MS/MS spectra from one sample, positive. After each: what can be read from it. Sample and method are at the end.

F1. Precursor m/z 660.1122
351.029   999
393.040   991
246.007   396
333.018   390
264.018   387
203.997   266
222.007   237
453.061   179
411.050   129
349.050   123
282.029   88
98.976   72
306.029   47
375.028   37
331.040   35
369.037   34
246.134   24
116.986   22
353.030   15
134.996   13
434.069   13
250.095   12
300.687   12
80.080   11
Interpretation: No confident match or formula. RT 82 s.

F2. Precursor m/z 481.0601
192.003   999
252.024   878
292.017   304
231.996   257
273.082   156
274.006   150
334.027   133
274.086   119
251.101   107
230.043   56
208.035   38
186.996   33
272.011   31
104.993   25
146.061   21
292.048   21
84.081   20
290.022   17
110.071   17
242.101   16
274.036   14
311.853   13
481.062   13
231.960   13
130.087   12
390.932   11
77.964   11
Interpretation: No annotation. RT 82 s.

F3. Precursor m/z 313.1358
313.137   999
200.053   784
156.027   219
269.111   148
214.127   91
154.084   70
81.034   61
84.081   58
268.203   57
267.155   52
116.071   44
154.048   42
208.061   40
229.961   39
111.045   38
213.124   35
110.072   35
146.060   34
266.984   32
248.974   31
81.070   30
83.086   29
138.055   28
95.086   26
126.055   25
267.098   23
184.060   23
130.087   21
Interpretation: Likely formula C12H22N2O6 ([M+Na]+, ion C12H22N2NaO6+). (p = 0.93). RT 83 s.
Peak formulas, by exact mass: 81.034 C5H5O+ | 84.081 C5H10N+ | 111.045 C6H7O2+ | 116.071 C5H10NO2+ | 146.060 C9H8NO+ | 154.048 C5H9NNaO3+ | 154.084 C6H13NNaO2+ | 156.027 C4H7NNaO4+ | 200.053 C6H11NNaO5+ | 208.061 C10H10NO4+ | 213.124 C10H17N2O3+ | 269.111 C10H18N2NaO5+ | 313.137 C12H22N2NaO6+ (precursor)

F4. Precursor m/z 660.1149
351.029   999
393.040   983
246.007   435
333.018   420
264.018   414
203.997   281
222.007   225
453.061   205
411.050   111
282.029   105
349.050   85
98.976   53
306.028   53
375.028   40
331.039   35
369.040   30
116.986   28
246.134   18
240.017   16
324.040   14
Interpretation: No confident match or formula. RT 84 s.

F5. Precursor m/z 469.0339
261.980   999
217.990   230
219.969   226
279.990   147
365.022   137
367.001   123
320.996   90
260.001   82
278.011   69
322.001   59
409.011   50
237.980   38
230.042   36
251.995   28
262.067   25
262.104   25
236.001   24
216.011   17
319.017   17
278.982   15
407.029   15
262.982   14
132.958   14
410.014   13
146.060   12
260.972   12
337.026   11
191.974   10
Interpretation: Unassigned. RT 84 s.

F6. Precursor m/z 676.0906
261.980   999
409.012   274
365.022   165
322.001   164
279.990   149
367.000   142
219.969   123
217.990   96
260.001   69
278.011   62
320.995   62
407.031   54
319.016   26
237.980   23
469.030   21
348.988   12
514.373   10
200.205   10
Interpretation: Not annotated. RT 85 s.

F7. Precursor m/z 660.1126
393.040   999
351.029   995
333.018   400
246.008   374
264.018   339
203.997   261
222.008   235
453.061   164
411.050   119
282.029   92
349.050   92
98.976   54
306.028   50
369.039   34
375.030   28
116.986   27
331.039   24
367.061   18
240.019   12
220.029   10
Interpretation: Unknown. RT 85 s.

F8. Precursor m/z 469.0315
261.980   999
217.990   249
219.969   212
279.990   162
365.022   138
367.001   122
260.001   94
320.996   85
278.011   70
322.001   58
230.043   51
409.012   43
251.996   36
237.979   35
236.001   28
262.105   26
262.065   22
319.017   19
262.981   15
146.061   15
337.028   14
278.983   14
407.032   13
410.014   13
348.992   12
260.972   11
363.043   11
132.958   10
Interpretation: No annotation. RT 86 s.

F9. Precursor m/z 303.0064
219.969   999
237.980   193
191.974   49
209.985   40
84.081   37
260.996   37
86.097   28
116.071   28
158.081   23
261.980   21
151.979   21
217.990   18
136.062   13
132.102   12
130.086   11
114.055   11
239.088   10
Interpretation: Not annotated. RT 88 s.

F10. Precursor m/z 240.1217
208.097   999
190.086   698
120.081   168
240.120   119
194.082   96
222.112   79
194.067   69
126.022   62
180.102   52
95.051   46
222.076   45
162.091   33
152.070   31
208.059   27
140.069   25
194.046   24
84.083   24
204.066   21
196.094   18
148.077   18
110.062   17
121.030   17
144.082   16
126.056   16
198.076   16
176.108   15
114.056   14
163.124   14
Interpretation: Likely formula C12H17NO4 ([M+H]+, ion C12H18NO4+). (p = 0.95). RT 89 s.
Peak formulas, by exact mass: 120.081 C8H10N+ | 180.102 C10H14NO2+ | 190.086 C11H12NO2+ | 194.082 C10H12NO3+ | 208.097 C11H14NO3+

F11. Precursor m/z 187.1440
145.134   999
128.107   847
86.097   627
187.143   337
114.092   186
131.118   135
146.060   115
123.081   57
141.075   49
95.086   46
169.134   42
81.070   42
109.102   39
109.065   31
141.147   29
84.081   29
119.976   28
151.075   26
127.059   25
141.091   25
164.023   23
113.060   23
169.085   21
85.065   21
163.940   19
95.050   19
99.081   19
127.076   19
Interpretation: Level 3: C9H18N2O2 | [M+H]+ | N-(5-acetamidopentyl)acetamide or isomer | CC(=O)NCCCCCNC(C)=O. RT 91 s.
Peak formulas, by exact mass: 86.097 C5H12N+ | 114.092 C6H12NO+ | 128.107 C7H14NO+ | 131.118 C6H15N2O+ | 145.134 C7H17N2O+ | 169.134 C9H17N2O+ | 187.143 C9H19N2O2+ (precursor)

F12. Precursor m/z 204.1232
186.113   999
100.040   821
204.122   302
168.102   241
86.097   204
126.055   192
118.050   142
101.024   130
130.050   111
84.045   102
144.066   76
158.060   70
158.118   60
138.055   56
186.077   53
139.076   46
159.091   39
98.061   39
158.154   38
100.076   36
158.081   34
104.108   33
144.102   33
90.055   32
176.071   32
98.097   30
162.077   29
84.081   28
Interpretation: Composition C9H18NO4+; not identified further. (p = 1.00). RT 94 s.
Peak formulas, by exact mass: 84.045 C4H6NO+ | 86.097 C5H12N+ | 100.040 C4H6NO2+ | 101.024 C4H5O3+ | 118.050 C4H8NO3+ | 126.055 C6H8NO2+ | 130.050 C5H8NO3+ | 138.055 C7H8NO2+ | 139.076 C8H11O2+ | 144.066 C6H10NO3+ | 158.118 C8H16NO2+ | 168.102 C9H14NO2+ | 186.113 C9H16NO3+ | 204.122 C9H18NO4+ (precursor)

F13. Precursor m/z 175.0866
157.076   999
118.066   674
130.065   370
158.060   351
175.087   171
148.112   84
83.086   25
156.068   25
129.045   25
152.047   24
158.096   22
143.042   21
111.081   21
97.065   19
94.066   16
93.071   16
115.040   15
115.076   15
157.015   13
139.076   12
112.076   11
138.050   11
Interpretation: Likely formula C10H10N2O ([M+H]+, ion C10H11N2O+). (p = 0.99). RT 95 s.
Possible structures for C10H10N2O [M+H]+ (probability): 2-amino-1-(1H-indol-3-yl)ethanone, NCC(=O)c1c[nH]c2ccccc12 (0.33) | other (0.67)
Peak formulas, by exact mass: 118.066 C8H8N+ | 130.065 C9H8N+ | 157.076 C10H9N2+ | 158.060 C10H8NO+ | 175.087 C10H11N2O+ (precursor)

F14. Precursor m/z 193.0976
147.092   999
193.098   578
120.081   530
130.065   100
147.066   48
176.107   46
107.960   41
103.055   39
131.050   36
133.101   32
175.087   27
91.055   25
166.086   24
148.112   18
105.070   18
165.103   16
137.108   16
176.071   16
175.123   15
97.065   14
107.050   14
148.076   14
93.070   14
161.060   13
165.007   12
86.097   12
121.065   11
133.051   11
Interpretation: Composition C10H13N2O2+; not identified further. (p = 0.99). RT 96 s.
Possible structures for C10H12N2O2 [M+H]+ (probability): 2-(aminomethylideneamino)-3-phenylpropanoic acid, NC=NC(Cc1ccccc1)C(=O)O (0.11) | other (0.89)
Peak formulas, by exact mass: 120.081 C8H10N+ | 130.065 C9H8N+ | 147.092 C9H11N2+ | 193.098 C10H13N2O2+ (precursor)

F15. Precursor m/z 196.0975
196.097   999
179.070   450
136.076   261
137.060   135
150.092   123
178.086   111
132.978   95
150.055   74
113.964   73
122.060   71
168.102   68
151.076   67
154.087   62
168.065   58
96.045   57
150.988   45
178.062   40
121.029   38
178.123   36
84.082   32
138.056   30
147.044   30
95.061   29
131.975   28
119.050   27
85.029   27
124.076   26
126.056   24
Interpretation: Likely formula C10H13NO3 ([M+H]+, ion C10H14NO3+). (p = 0.85). RT 98 s.
Possible structures for C10H13NO3 [M+H]+ (probability): Tyrosine methyl ester, COC(=O)C(N)Cc1ccc(O)cc1 (0.20) | other (0.80)
Peak formulas, by exact mass: 84.082 C5H10N+ | 85.029 C4H5O2+ | 96.045 C5H6NO+ | 119.050 C8H7O+ | 121.029 C7H5O2+ | 122.060 C7H8NO+ | 124.076 C7H10NO+ | 126.056 C6H8NO2+ | 136.076 C8H10NO+ | 137.060 C8H9O2+ | 138.056 C7H8NO2+ | 147.044 C9H7O2+ | 150.055 C8H8NO2+ | 150.092 C9H12NO+ | 151.076 C9H11O2+ | 154.087 C8H12NO2+ | 168.065 C8H10NO3+ | 168.102 C9H14NO2+ | 179.070 C10H11O3+ | 196.097 C10H14NO3+ (precursor)

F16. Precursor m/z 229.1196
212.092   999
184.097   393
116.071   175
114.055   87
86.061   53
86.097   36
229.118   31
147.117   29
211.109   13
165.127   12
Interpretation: Likely formula C10H16N2O4 ([M+H]+, ion C10H17N2O4+). (p = 0.97). RT 98 s.
Possible structures for C10H16N2O4 [M+H]+ (probability): NC(=O)CCCC(=O)N1CCCC1C(=O)O (in silico) (0.21) | other (0.79)
Peak formulas, by exact mass: 86.061 C4H8NO+ | 114.055 C5H8NO2+ | 116.071 C5H10NO2+ | 184.097 C9H14NO3+ | 212.092 C10H14NO4+ | 229.118 C10H17N2O4+ (precursor)

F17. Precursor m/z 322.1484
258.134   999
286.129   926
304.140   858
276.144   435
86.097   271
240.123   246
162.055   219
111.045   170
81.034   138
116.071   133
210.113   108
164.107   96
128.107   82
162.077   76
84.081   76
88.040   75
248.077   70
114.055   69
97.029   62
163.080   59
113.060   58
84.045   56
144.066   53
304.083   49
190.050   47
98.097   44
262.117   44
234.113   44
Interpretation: Likely formula C13H23NO8 ([M+H]+, ion C13H24NO8+). (p = 0.97). RT 98 s.
Peak formulas, by exact mass: 81.034 C5H5O+ | 84.045 C4H6NO+ | 84.081 C5H10N+ | 86.097 C5H12N+ | 88.040 C3H6NO2+ | 97.029 C5H5O2+ | 98.097 C6H12N+ | 111.045 C6H7O2+ | 113.060 C6H9O2+ | 114.055 C5H8NO2+ | 116.071 C5H10NO2+ | 128.107 C7H14NO+ | 144.066 C6H10NO3+ | 162.055 C9H8NO2+ | 162.077 C6H12NO4+ | 164.107 C10H14NO+ | 190.050 C10H8NO3+ | 210.113 C11H16NO3+ | 240.123 C12H18NO4+ | 248.077 C9H14NO7+ | 258.134 C12H20NO5+ | 276.144 C12H22NO6+ | 286.129 C13H20NO6+ | 304.140 C13H22NO7+

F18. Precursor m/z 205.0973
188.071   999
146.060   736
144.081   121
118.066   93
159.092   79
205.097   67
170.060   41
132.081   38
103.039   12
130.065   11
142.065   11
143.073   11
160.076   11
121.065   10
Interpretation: Putatively Tryptophan (C11H12N2O2, [M+H]+): NC(Cc1c[nH]c2ccccc12)C(=O)O The spectrum does not separate it from O=C(O)CNCc1c[nH]c2ccccc12. RT 109 s.
Peak formulas, by exact mass: 118.066 C8H8N+ | 130.065 C9H8N+ | 132.081 C9H10N+ | 142.065 C10H8N+ | 144.081 C10H10N+ | 146.060 C9H8NO+ | 159.092 C10H11N2+ | 160.076 C10H10NO+ | 170.060 C11H8NO+ | 188.071 C11H10NO2+ | 205.097 C11H13N2O2+ (precursor)

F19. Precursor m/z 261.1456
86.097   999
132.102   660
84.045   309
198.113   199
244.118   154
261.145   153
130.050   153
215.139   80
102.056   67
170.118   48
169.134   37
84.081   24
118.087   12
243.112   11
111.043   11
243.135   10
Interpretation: [M+H]+ of gamma-Glutamylleucine (C11H20N2O5); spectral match. CC(C)CC(NC(=O)CCC(N)C(=O)O)C(=O)O Regioisomers cannot be ruled out by MS2. RT 112 s.
Peak formulas, by exact mass: 84.045 C4H6NO+ | 86.097 C5H12N+ | 102.056 C4H8NO2+ | 130.050 C5H8NO3+ | 132.102 C6H14NO2+ | 170.118 C9H16NO2+ | 198.113 C10H16NO3+ | 243.135 C11H19N2O4+ | 244.118 C11H18NO5+ | 261.145 C11H21N2O5+ (precursor)

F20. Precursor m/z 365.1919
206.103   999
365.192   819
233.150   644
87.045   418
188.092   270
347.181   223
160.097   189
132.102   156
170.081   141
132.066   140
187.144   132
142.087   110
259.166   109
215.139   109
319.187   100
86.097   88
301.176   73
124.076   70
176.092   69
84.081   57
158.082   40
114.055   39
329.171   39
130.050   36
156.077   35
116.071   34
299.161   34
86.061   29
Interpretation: Likely formula C15H28N2O8 ([M+H]+, ion C15H29N2O8+). (p = 0.93). RT 113 s.
Peak formulas, by exact mass: 84.081 C5H10N+ | 86.097 C5H12N+ | 87.045 C4H7O2+ | 124.076 C7H10NO+ | 132.066 C5H10NO3+ | 132.102 C6H14NO2+ | 142.087 C7H12NO2+ | 158.082 C7H12NO3+ | 160.097 C7H14NO3+ | 170.081 C8H12NO3+ | 176.092 C7H14NO4+ | 187.144 C9H19N2O2+ | 188.092 C8H14NO4+ | 206.103 C8H16NO5+ | 215.139 C10H19N2O3+ | 233.150 C10H21N2O4+ | 259.166 C12H23N2O4+ | 301.176 C14H25N2O5+ | 319.187 C14H27N2O6+ | 347.181 C15H27N2O7+ | 365.192 C15H29N2O8+ (precursor)

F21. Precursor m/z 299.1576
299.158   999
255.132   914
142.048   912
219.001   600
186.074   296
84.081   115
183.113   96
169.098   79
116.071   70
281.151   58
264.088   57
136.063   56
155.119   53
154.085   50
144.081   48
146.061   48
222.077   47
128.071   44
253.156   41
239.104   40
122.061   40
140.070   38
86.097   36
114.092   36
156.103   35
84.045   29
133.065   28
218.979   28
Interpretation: Composition C12H24N2NaO5+; not identified further. This ion alone may not settle the call. (p = 0.93). RT 113 s.
Peak formulas, by exact mass: 84.081 C5H10N+ | 116.071 C5H10NO2+ | 122.061 C7H8NO+ | 128.071 C6H10NO2+ | 142.048 C4H9NNaO3+ | 144.081 C10H10N+ | 146.061 C9H8NO+ | 154.085 C6H13NNaO2+ | 155.119 C8H15N2O+ | 169.098 C8H13N2O2+ | 183.113 C9H15N2O2+ | 186.074 C6H13NNaO4+ | 255.132 C10H20N2NaO4+ | 299.158 C12H24N2NaO5+ (precursor)

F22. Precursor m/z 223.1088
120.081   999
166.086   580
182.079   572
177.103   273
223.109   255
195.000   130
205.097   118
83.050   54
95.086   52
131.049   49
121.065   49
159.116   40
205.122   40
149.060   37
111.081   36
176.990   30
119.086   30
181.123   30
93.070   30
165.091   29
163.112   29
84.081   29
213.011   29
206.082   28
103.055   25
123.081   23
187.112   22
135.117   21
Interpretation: Composition C11H15N2O3+; not identified further. (p = 1.00). RT 114 s.
Peak formulas, by exact mass: 83.050 C5H7O+ | 95.086 C7H11+ | 120.081 C8H10N+ | 121.065 C8H9O+ | 131.049 C9H7O+ | 166.086 C9H12NO2+ | 177.103 C10H13N2O+ | 205.097 C11H13N2O2+ | 223.109 C11H15N2O3+ (precursor)

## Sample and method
Organism or sample type: Mus musculus
Mass spectrometer: Q Exactive
Study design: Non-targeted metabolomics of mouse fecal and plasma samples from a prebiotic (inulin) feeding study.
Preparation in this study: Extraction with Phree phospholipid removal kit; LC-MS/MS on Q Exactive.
Treatment: inulin prebiotic
Material: feces
Extract: Phree phospholipid removal kit
Data set: Plasma and Fecal Samples
Tags: metabolomics, plasma
